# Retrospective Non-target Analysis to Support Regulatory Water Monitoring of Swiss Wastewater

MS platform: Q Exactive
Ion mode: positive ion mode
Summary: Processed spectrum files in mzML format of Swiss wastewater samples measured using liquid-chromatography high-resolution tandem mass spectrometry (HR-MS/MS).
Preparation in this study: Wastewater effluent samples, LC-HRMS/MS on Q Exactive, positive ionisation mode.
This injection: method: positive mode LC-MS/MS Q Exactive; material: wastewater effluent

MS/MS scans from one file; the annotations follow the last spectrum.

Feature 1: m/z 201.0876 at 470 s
57.034[0.214](C3H5O+) 70.029[0.035]
73.029[0.842](C3H5O2+) 84.045[0.057](C4H6NO+)
85.040[0.069](C3H5N2O+) 86.060[0.038]
87.044[0.190](C4H7O2+) 101.060[0.291](C5H9O2+)
103.039[0.072](C4H7O3+) 113.035[0.088](C4H5N2O2+)
114.055[1.000](C5H8NO2+) 117.055[0.062](C5H9O3+)
128.035[0.058](C5H6NO3+) 131.061[0.032]
158.082[0.092](C7H12NO3+)
Feature 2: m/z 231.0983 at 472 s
59.050[0.189](C3H7O+) 60.081[0.102](C3H10N+)
70.029[0.540](C3H4NO+) 84.045[0.115](C4H6NO+)
84.081[0.260](C5H10N+) 85.040[0.583](C3H5N2O+)
87.044[1.000](C4H7O2+) 89.060[0.469](C4H9O2+)
99.056[0.475](C4H7N2O+) 113.035[0.990](C4H5N2O2+)
114.055[0.160](C5H8NO2+) 119.071[0.218](C5H11O3+)
126.092[0.223](C7H12NO+) 127.051[0.440](C5H7N2O2+)
127.087[0.106](C6H11N2O+) 128.954[0.289]
130.087[0.198](C6H12NO2+) 141.001[0.426]
145.061[0.099](C5H9N2O3+) 158.028[0.182]
172.097[0.143](C8H14NO3+) 214.090[0.090]
Feature 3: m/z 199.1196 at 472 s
55.055[0.032] 58.066[0.030]
69.070[0.126](C5H9+) 74.097[0.523](C4H12N+)
83.086[0.048](C6H11+) 85.076[0.168](C4H9N2+)
93.070[0.034] 100.076[1.000](C5H10NO+)
107.086[0.052] 109.065[0.036]
111.117[0.066] 113.108[0.033]
135.081[0.046] 139.075[0.042]
142.098[0.656](C6H12N3O+) 153.091[0.050]
199.120[0.088](precursor)
Feature 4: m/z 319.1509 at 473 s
85.040[0.599](C3H5N2O+) 87.044[0.337](C4H7O2+)
89.060[0.341](C4H9O2+) 97.040[0.120](C4H5N2O+)
98.060[0.061](C5H8NO+) 99.056[0.082](C4H7N2O+)
100.040[0.076](C4H6NO2+) 101.035[0.057](C3H5N2O2+)
101.060[0.096](C5H9O2+) 103.039[0.067](C4H7O3+)
111.056[0.103](C5H7N2O+) 113.035[1.000](C4H5N2O2+)
114.055[0.188](C5H8NO2+) 114.078[0.103]
119.071[0.065](C5H11O3+) 127.051[0.207](C5H7N2O2+)
130.087[0.080](C6H12NO2+) 141.066[0.143](C6H9N2O2+)
157.062[0.058](C6H9N2O3+) 158.082[0.092](C7H12NO3+)
201.088[0.056](C8H13N2O4+) 213.088[0.098](C9H13N2O4+)
Feature 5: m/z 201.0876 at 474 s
57.034[0.179](C3H5O+) 70.029[0.082](C3H4NO+)
73.029[0.496](C3H5O2+) 81.070[0.086](C6H9+)
84.045[0.050](C4H6NO+) 85.040[0.064](C3H5N2O+)
87.044[0.131](C4H7O2+) 95.086[0.113](C7H11+)
99.044[0.050](C5H7O2+) 101.060[0.277](C5H9O2+)
103.039[0.065](C4H7O3+) 113.035[0.087](C4H5N2O2+)
113.060[0.047](C6H9O2+) 114.055[1.000](C5H8NO2+)
119.086[0.057] 123.081[0.105]
137.097[0.080] 141.055[0.065](C7H9O3+)
141.092[0.050] 165.091[0.053]
172.040[0.081] 183.101[0.047]
Feature 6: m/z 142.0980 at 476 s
55.054[0.116](C4H7+) 56.050[0.747](C3H6N+)
68.050[0.214](C4H6N+) 70.065[0.804](C4H8N+)
72.081[0.620](C4H10N+) 85.076[0.688](C4H9N2+)
86.060[0.348](C4H8NO+) 96.081[0.661]
97.065[0.097] 100.025[0.129]
100.076[0.330](C5H10NO+) 105.004[0.150]
110.060[0.234] 110.097[0.214]
111.044[0.215] 113.097[0.242]
123.033[0.118] 124.022[0.480]
124.076[0.239] 124.113[0.229]
128.020[0.231] 142.098[1.000](precursor)
Feature 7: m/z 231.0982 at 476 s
60.081[0.163](C3H10N+) 70.029[0.452](C3H4NO+)
83.061[0.153](C4H7N2+) 83.086[0.173](C6H11+)
84.081[0.421](C5H10N+) 85.040[0.492](C3H5N2O+)
87.044[0.723](C4H7O2+) 89.060[0.348](C4H9O2+)
99.056[0.199](C4H7N2O+) 111.080[0.124](C7H11O+)
113.035[1.000](C4H5N2O2+) 126.092[0.199](C7H12NO+)
126.102[0.122] 127.050[0.158](C5H7N2O2+)
127.087[0.191](C6H11N2O+) 128.035[0.116](C5H6NO3+)
128.954[0.583] 130.087[0.244](C6H12NO2+)
141.001[0.431] 156.011[0.117]
158.027[0.362] 172.096[0.137](C8H14NO3+)
Feature 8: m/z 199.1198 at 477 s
58.065[0.033] 69.070[0.150](C5H9+)
72.045[0.040](C3H6NO+) 74.097[0.546](C4H12N+)
83.086[0.067](C6H11+) 85.076[0.079](C4H9N2+)
100.076[1.000](C5H10NO+) 107.086[0.062]
109.065[0.032] 111.117[0.043]
121.102[0.033] 125.097[0.045]
135.081[0.054] 139.075[0.043]
142.098[0.293](C6H12N3O+) 153.092[0.079]
163.075[0.033] 181.086[0.035]
199.120[0.041](precursor)
Feature 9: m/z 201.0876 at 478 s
57.034[0.145](C3H5O+) 73.029[0.833](C3H5O2+)
84.045[0.042](C4H6NO+) 85.040[0.052](C3H5N2O+)
87.044[0.162](C4H7O2+) 101.060[0.239](C5H9O2+)
103.039[0.054](C4H7O3+) 113.035[0.052](C4H5N2O2+)
114.055[1.000](C5H8NO2+) 117.055[0.067](C5H9O3+)
128.035[0.064](C5H6NO3+) 158.082[0.082](C7H12NO3+)
Feature 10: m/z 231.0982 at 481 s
57.070[0.173](C4H9+) 70.029[0.595](C3H4NO+)
83.061[0.192](C4H7N2+) 84.081[0.638](C5H10N+)
85.040[0.863](C3H5N2O+) 85.966[0.170]
86.060[0.185](C4H8NO+) 86.096[0.229](C5H12N+)
87.044[1.000](C4H7O2+) 89.060[0.401](C4H9O2+)
95.050[0.181](C6H7O+) 99.056[0.493](C4H7N2O+)
113.035[0.990](C4H5N2O2+) 119.071[0.347](C5H11O3+)
126.091[0.293](C7H12NO+) 127.051[0.279](C5H7N2O2+)
127.087[0.270](C6H11N2O+) 128.954[0.929]
130.087[0.670](C6H12NO2+) 141.001[0.811]
158.027[0.657] 172.097[0.253](C8H14NO3+)
Feature 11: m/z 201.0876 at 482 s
56.013[0.030] 57.034[0.257](C3H5O+)
70.029[0.044](C3H4NO+) 73.029[0.894](C3H5O2+)
81.070[0.031] 84.045[0.073](C4H6NO+)
85.040[0.104](C3H5N2O+) 87.044[0.186](C4H7O2+)
95.086[0.043](C7H11+) 97.040[0.037]
101.060[0.396](C5H9O2+) 103.039[0.111](C4H7O3+)
113.035[0.106](C4H5N2O2+) 114.055[1.000](C5H8NO2+)
117.055[0.054](C5H9O3+) 123.081[0.046]
128.035[0.061](C5H6NO3+) 137.097[0.038]
141.055[0.038] 157.076[0.035]
158.082[0.102](C7H12NO3+)
Feature 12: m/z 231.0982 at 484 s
59.050[0.098](C3H7O+) 69.045[0.069](C3H5N2+)
70.029[1.000](C3H4NO+) 73.029[0.128](C3H5O2+)
83.061[0.059](C4H7N2+) 84.045[0.117](C4H6NO+)
84.081[0.143](C5H10N+) 85.040[0.204](C3H5N2O+)
86.060[0.165](C4H8NO+) 87.044[0.708](C4H7O2+)
89.060[0.318](C4H9O2+) 99.056[0.238](C4H7N2O+)
107.071[0.102](C4H11O3+) 113.035[0.282](C4H5N2O2+)
114.055[0.236](C5H8NO2+) 119.071[0.153](C5H11O3+)
126.092[0.075](C7H12NO+) 127.051[0.115](C5H7N2O2+)
128.954[0.127] 130.087[0.085](C6H12NO2+)
141.001[0.115] 158.028[0.117]
Feature 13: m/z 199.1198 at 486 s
58.065[0.036] 69.070[0.123](C5H9+)
74.097[0.587](C4H12N+) 83.086[0.065](C6H11+)
93.070[0.062] 100.076[1.000](C5H10NO+)
107.086[0.094] 109.101[0.052]
111.081[0.034] 111.117[0.051]
125.060[0.038] 135.080[0.097]
139.076[0.056] 142.098[0.121](C6H12N3O+)
153.091[0.054] 163.076[0.038]
181.086[0.062]
Feature 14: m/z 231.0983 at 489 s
59.049[0.101](C3H7O+) 60.081[0.077](C3H10N+)
70.029[0.962](C3H4NO+) 73.029[0.094](C3H5O2+)
83.061[0.081](C4H7N2+) 84.045[0.098](C4H6NO+)
84.081[0.261](C5H10N+) 85.040[0.433](C3H5N2O+)
87.044[1.000](C4H7O2+) 89.060[0.469](C4H9O2+)
99.056[0.232](C4H7N2O+) 107.071[0.123](C4H11O3+)
111.081[0.122](C7H11O+) 113.035[0.606](C4H5N2O2+)
114.055[0.132](C5H8NO2+) 119.071[0.186](C5H11O3+)
126.092[0.159](C7H12NO+) 127.051[0.222](C5H7N2O2+)
128.954[0.265] 130.087[0.235](C6H12NO2+)
141.001[0.211] 158.028[0.224]
Feature 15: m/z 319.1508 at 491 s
73.029[0.045](C3H5O2+) 85.040[0.691](C3H5N2O+)
87.044[0.293](C4H7O2+) 89.060[0.355](C4H9O2+)
97.040[0.100](C4H5N2O+) 98.060[0.072](C5H8NO+)
99.056[0.075](C4H7N2O+) 100.040[0.109](C4H6NO2+)
101.035[0.061](C3H5N2O2+) 101.060[0.087](C5H9O2+)
103.039[0.055](C4H7O3+) 111.056[0.111](C5H7N2O+)
113.035[1.000](C4H5N2O2+) 114.055[0.227](C5H8NO2+)
119.071[0.071](C5H11O3+) 127.051[0.143](C5H7N2O2+)
129.066[0.056](C5H9N2O2+) 130.087[0.086](C6H12NO2+)
141.066[0.182](C6H9N2O2+) 158.082[0.075](C7H12NO3+)
213.088[0.118](C9H13N2O4+) 283.093[0.063]
Feature 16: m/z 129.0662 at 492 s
55.055[0.074](C4H7+) 58.066[0.083](C3H8N+)
59.050[0.078](C3H7O+) 69.034[0.040](C4H5O+)
69.070[0.105] 71.049[0.020]
72.045[0.262](C3H6NO+) 83.049[0.028]
83.086[0.182] 84.089[0.036]
84.961[0.100] 86.060[0.071](C4H8NO+)
88.040[0.352](C3H6NO2+) 97.029[0.045]
97.040[0.038](C4H5N2O+) 101.060[0.111]
102.055[0.615](C4H8NO2+) 111.045[0.055]
111.081[0.053] 114.043[0.022]
129.066[1.000](precursor)
Feature 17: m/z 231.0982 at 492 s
59.049[0.160](C3H7O+) 70.029[0.793](C3H4NO+)
73.029[0.162](C3H5O2+) 83.061[0.125](C4H7N2+)
84.081[0.279](C5H10N+) 85.040[0.774](C3H5N2O+)
86.060[0.219](C4H8NO+) 87.044[1.000](C4H7O2+)
89.060[0.601](C4H9O2+) 97.065[0.143](C6H9O+)
99.055[0.448](C4H7N2O+) 111.081[0.164](C7H11O+)
113.035[0.927](C4H5N2O2+) 114.055[0.212](C5H8NO2+)
119.071[0.169](C5H11O3+) 126.092[0.168](C7H12NO+)
127.051[0.346](C5H7N2O2+) 127.087[0.164](C6H11N2O+)
130.087[0.288](C6H12NO2+) 141.001[0.297]
143.082[0.369](C6H11N2O2+) 158.028[0.268]
Feature 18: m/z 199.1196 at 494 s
69.070[0.122](C5H9+) 72.045[0.038]
74.097[0.505](C4H12N+) 85.076[0.043](C4H9N2+)
93.070[0.031] 100.076[1.000](C5H10NO+)
107.086[0.048] 109.065[0.034]
111.117[0.056] 121.101[0.039]
127.050[0.050](C5H7N2O2+) 135.081[0.074]
139.076[0.049] 142.098[0.128](C6H12N3O+)
153.091[0.043] 163.076[0.031]
Feature 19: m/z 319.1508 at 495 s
57.034[0.148](C3H5O+) 73.029[0.137](C3H5O2+)
84.044[0.091](C4H6NO+) 85.040[0.779](C3H5N2O+)
87.044[0.646](C4H7O2+) 89.060[0.540](C4H9O2+)
97.040[0.419](C4H5N2O+) 98.060[0.157](C5H8NO+)
99.056[0.167](C4H7N2O+) 101.060[0.411](C5H9O2+)
103.039[0.201](C4H7O3+) 107.071[0.088](C4H11O3+)
111.056[0.522](C5H7N2O+) 113.035[1.000](C4H5N2O2+)
114.055[0.179](C5H8NO2+) 119.071[0.136](C5H11O3+)
127.051[0.168](C5H7N2O2+) 141.066[0.344](C6H9N2O2+)
158.081[0.107](C7H12NO3+) 213.087[0.276](C9H13N2O4+)
215.104[0.102](C9H15N2O4+) 283.094[0.143]
Feature 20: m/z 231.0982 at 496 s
59.049[0.147](C3H7O+) 69.045[0.105](C3H5N2+)
70.029[1.000](C3H4NO+) 84.045[0.108](C4H6NO+)
84.081[0.169](C5H10N+) 85.040[0.671](C3H5N2O+)
86.060[0.177](C4H8NO+) 87.044[0.956](C4H7O2+)
88.040[0.114](C3H6NO2+) 89.060[0.489](C4H9O2+)
99.056[0.476](C4H7N2O+) 113.035[0.726](C4H5N2O2+)
114.055[0.186](C5H8NO2+) 119.071[0.196](C5H11O3+)
126.092[0.130](C7H12NO+) 127.050[0.340](C5H7N2O2+)
127.087[0.124](C6H11N2O+) 128.954[0.182]
130.087[0.208](C6H12NO2+) 137.097[0.118]
141.001[0.158] 158.028[0.182]
Feature 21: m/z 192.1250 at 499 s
60.056[1.000] 120.056[0.040](C6H6N3+)
133.066[0.128] 133.077[0.073](C8H9N2+)
150.103[0.061](C8H12N3+) 175.098[0.045](C9H11N4+)
192.126[0.364](precursor)
Feature 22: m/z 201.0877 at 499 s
57.034[0.095](C3H5O+) 70.029[0.093](C3H4NO+)
73.029[0.297](C3H5O2+) 81.070[0.100](C6H9+)
87.044[0.103](C4H7O2+) 95.086[0.185](C7H11+)
99.045[0.076](C5H7O2+) 99.080[0.048](C6H11O+)
101.060[0.180](C5H9O2+) 109.065[0.053](C7H9O+)
109.101[0.066] 111.044[0.068](C6H7O2+)
113.035[0.046](C4H5N2O2+) 114.055[1.000](C5H8NO2+)
114.092[0.088](C6H12NO+) 119.086[0.061]
123.081[0.145] 137.096[0.105]
141.055[0.180](C7H9O3+) 155.070[0.046]
165.092[0.065] 183.101[0.072]
Feature 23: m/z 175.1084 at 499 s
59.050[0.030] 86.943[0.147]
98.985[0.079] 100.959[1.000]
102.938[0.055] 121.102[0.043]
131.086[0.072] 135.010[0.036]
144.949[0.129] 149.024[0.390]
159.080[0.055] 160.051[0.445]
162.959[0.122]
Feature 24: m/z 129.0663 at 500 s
55.055[0.017] 59.049[0.023](C3H7O+)
69.070[0.025] 72.045[0.317](C3H6NO+)
83.086[0.036] 84.089[0.021]
84.961[0.030] 88.040[0.537](C3H6NO2+)
101.060[0.031] 101.071[0.021]
111.081[0.019] 129.066[1.000](precursor)
Feature 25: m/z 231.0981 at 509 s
58.066[0.152](C3H8N+) 70.029[0.647](C3H4NO+)
83.061[0.147](C4H7N2+) 84.081[0.398](C5H10N+)
85.040[0.762](C3H5N2O+) 87.044[1.000](C4H7O2+)
89.060[0.584](C4H9O2+) 97.040[0.138](C4H5N2O+)
99.056[0.318](C4H7N2O+) 107.071[0.155](C4H11O3+)
113.035[0.975](C4H5N2O2+) 119.071[0.240](C5H11O3+)
121.101[0.137] 126.092[0.305](C7H12NO+)
127.051[0.241](C5H7N2O2+) 127.087[0.242](C6H11N2O+)
128.954[0.480] 130.087[0.598](C6H12NO2+)
141.001[0.501] 158.028[0.305]
172.098[0.173](C8H14NO3+) 231.097[0.325](precursor)

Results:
1 (201.0876): Ion formula C8H13N2O4+; adduct and structure open. (p = 0.99)
2 (231.0983): Ion formula C9H15N2O5+; adduct and structure open. (p = 0.97)
3 (199.1196): Ion C8H15N4O2+, likely [M+H]+ of C8H14N4O2; structure open. (p = 0.91)
4 (319.1509): Ion C13H23N2O7+, likely [M+H]+ of C13H22N2O7; structure open.
5 (201.0876): Ion formula C8H13N2O4+; adduct and structure open.
6 (142.0980): Ion formula C6H12N3O+; adduct and structure open. Possibly formed in the source.
7 (231.0982): Ion formula C9H15N2O5+; adduct and structure open.
8 (199.1198): Ion C8H15N4O2+, likely [M+H]+ of C8H14N4O2; structure open. (p = 0.92)
9 (201.0876): Ion formula C8H13N2O4+; adduct and structure open. (p = 0.99)
10 (231.0982): Ion formula C9H15N2O5+; adduct and structure open.
11 (201.0876): Ion formula C8H13N2O4+; adduct and structure open.
12 (231.0982): Ion formula C9H15N2O5+; adduct and structure open.
13 (199.1198): Ion C8H15N4O2+, likely [M+H]+ of C8H14N4O2; structure open. (p = 0.92)
14 (231.0983): Ion formula C9H15N2O5+; adduct and structure open. (p = 0.97)
15 (319.1508): Ion C13H23N2O7+, likely [M+H]+ of C13H22N2O7; structure open. (p = 0.91)
16 (129.0662): Ion formula C5H9N2O2+; adduct and structure open.
17 (231.0982): Ion formula C9H15N2O5+; adduct and structure open. (p = 0.97)
18 (199.1196): Ion C8H15N4O2+, likely [M+H]+ of C8H14N4O2; structure open.
19 (319.1508): Ion C13H23N2O7+, likely [M+H]+ of C13H22N2O7; structure open.
20 (231.0982): Ion formula C9H15N2O5+; adduct and structure open.
21 (192.1250): Ion formula C9H14N5+; adduct and structure open.
22 (201.0877): Ion formula C8H13N2O4+; adduct and structure open.
23 (175.1084): Not annotated.
24 (129.0663): Ion formula C5H9N2O2+; adduct and structure open. (p = 1.00)
25 (231.0981): Ion formula C9H15N2O5+; adduct and structure open. (p = 0.97)
